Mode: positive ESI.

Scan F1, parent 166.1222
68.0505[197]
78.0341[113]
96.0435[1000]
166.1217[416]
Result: Ion formula C10H16NO+; adduct and structure open. Estimated probability 1.00. tR 283 s.
Peak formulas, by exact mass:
m/z 166.1217 C10H16NO+ precursor
m/z 96.0435 C5H6NO+ (C5H10 lost)
m/z 78.0341 C5H4N+ (C5H12O lost)
m/z 68.0505 C4H6N+ (C6H10O lost)

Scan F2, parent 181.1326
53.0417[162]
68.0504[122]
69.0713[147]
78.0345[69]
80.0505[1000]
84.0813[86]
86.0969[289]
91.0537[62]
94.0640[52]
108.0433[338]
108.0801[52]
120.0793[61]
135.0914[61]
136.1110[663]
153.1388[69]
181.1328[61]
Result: Ion formula C10H17N2O+; adduct and structure open. Estimated probability 1.00. tR 292 s.
Peak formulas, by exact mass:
m/z 181.1328 C10H17N2O+ precursor
m/z 153.1388 C9H17N2+ (CO lost)
m/z 135.0914 C8H11N2+ (C2H6O lost)
m/z 108.0801 C7H10N+ (C3H7NO lost)
m/z 108.0433 C6H6NO+ (C4H11N lost)
m/z 91.0537 C7H7+ (C3H10N2O lost)
m/z 86.0969 C5H12N+ (C5H5NO lost)
m/z 84.0813 C5H10N+ (C5H7NO lost)
m/z 80.0505 C5H6N+
m/z 78.0345 C5H4N+
m/z 68.0504 C4H6N+

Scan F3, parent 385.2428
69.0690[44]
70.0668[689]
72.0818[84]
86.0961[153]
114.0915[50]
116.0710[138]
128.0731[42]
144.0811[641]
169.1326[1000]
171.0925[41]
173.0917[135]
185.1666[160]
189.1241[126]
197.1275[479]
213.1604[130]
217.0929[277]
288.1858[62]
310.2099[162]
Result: Ion C18H33N4O5+, likely [M+H]+ of C18H32N4O5; structure open. Class: Polypeptides. Estimated probability 0.98. tR 290 s.
Peak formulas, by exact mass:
m/z 217.0929 C7H13N4O4+
m/z 213.1604 C11H21N2O2+
m/z 197.1275 C10H17N2O2+
m/z 189.1241 C8H17N2O3+
m/z 173.0917 C7H13N2O3+
m/z 171.0925 C11H11N2+
m/z 169.1326 C9H17N2O+
m/z 144.0811 C10H10N+
m/z 116.0710 C5H10NO2+
m/z 114.0915 C6H12NO+
m/z 86.0961 C5H12N+
m/z 72.0818 C4H10N+
m/z 69.0690 C5H9+
Candidates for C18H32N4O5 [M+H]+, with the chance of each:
CC(C)CC(NC(=O)C(NC(=O)C1CCCN1)C(C)C)C(=O)NCC(=O)O (in silico) 0.09
CCC(C)C(NC(=O)C(NC(=O)C1CCCN1)C(C)C)C(=O)NCC(=O)O (in silico) 0.06
something else 0.85

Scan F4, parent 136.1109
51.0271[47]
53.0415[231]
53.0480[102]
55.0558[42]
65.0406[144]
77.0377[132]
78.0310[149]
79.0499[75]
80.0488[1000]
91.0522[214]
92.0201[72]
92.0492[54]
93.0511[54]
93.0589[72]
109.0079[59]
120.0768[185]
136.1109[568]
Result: Ion formula C9H14N+; adduct and structure open. May be an in-source fragment. Estimated probability 0.98. tR 292 s.
Peak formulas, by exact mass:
m/z 136.1109 C9H14N+ precursor
m/z 92.0492 C6H6N+ (C3H8 lost)
m/z 80.0488 C5H6N+ (C4H8 lost)
m/z 77.0377 C6H5+ (C3H9N lost)

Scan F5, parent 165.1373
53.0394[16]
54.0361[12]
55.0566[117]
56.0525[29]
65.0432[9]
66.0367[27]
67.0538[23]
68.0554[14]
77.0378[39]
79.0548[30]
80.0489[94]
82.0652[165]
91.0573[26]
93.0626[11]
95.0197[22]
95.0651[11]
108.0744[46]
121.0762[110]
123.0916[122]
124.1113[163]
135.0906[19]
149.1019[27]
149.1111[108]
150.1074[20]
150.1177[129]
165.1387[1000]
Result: Ion formula C10H17N2+; adduct and structure open. Estimated probability 0.93. tR 294 s.
Peak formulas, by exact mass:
m/z 165.1387 C10H17N2+ precursor
m/z 124.1113 C8H14N+ (C2H3N lost)
m/z 123.0916 C7H11N2+ (C3H6 lost)
m/z 121.0762 C7H9N2+ (C3H8 lost)
m/z 82.0652 C5H8N+ (C5H9N lost)
m/z 80.0489 C5H6N+ (C5H11N lost)
m/z 79.0548 C6H7+ (C4H10N2 lost)
m/z 77.0378 C6H5+ (C4H12N2 lost)
m/z 67.0538 C5H7+ (C5H10N2 lost)
m/z 53.0394 C4H5+

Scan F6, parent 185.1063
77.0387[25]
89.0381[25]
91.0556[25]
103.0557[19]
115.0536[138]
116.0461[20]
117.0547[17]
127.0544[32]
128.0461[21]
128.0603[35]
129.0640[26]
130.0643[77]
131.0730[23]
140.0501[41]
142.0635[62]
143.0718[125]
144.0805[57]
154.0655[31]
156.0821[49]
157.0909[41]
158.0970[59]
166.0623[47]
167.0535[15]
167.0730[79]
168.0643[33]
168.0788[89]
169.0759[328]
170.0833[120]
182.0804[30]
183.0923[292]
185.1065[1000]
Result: Ion C12H13N2+, likely [M+H]+ of C12H12N2; structure open. Estimated probability 0.99. tR 282 s.
Peak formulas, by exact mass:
m/z 185.1065 C12H13N2+ precursor
m/z 170.0833 C11H10N2+•
m/z 169.0759 C11H9N2+ (CH4 lost)
m/z 167.0730 C12H9N+•
m/z 158.0970 C11H12N+ (HCN lost)
m/z 154.0655 C11H8N+ (CH5N lost)
m/z 144.0805 C10H10N+ (C2H3N lost)
m/z 140.0501 C10H6N+ (C2H7N lost)
m/z 130.0643 C9H8N+ (C3H5N lost)
m/z 127.0544 C10H7+ (C2H6N2 lost)
m/z 115.0536 C9H7+ (C3H6N2 lost)
m/z 89.0381 C7H5+ (C5H8N2 lost)
m/z 77.0387 C6H5+

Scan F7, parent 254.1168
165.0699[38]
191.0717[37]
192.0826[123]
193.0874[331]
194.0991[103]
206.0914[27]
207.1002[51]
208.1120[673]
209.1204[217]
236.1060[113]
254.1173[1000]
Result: Ion C16H16NO2+, likely [M+H]+ of C16H15NO2; structure open. Estimated probability 0.90. tR 289 s.
Peak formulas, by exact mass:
m/z 254.1173 C16H16NO2+ precursor
m/z 236.1060 C16H14NO+ (H2O lost)
m/z 209.1204 C15H15N+•
m/z 208.1120 C15H14N+ (CH2O2 lost)
m/z 193.0874 C14H11N+•
m/z 165.0699 C13H9+ (C3H7NO2 lost)

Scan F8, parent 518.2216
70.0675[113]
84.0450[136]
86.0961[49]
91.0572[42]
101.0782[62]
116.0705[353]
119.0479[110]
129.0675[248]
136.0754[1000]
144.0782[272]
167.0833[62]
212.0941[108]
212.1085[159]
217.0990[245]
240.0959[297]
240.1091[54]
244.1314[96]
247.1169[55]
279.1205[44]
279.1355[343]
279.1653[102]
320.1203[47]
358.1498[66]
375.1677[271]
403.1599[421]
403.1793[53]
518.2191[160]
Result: Ion C24H32N5O8+, likely [M+H]+ of C24H31N5O8; structure open. Class: Polypeptides. Estimated probability 0.96. tR 288 s.
Peak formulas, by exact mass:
m/z 518.2191 C24H32N5O8+ precursor
m/z 403.1793 C23H23N4O3+
m/z 403.1599 C19H23N4O6+
m/z 375.1677 C18H23N4O5+
m/z 320.1203 C10H18N5O7+
m/z 279.1653 C10H23N4O5+
m/z 279.1355 C14H19N2O4+
m/z 279.1205 C10H19N2O7+
m/z 247.1169 C11H19O6+
m/z 212.1085 C14H14NO+
m/z 212.0941 C11H10N5+
m/z 136.0754 C8H10NO+
m/z 119.0479 C6H5N3+•
m/z 116.0705 C5H10NO2+
m/z 86.0961 C5H12N+
m/z 84.0450 C4H6NO+
Candidates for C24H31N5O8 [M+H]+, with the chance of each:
NC(=O)CCC(NC(=O)C1CCC(=O)N1)C(=O)NC(Cc1ccc(O)cc1)C(=O)N1CCCC1C(=O)O (in silico) 0.14
something else 0.86

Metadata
Source given for the study: vinegar
Instrument: Agilent 5977B,  TripleTOF5600
Material: commercial vinegar
Title: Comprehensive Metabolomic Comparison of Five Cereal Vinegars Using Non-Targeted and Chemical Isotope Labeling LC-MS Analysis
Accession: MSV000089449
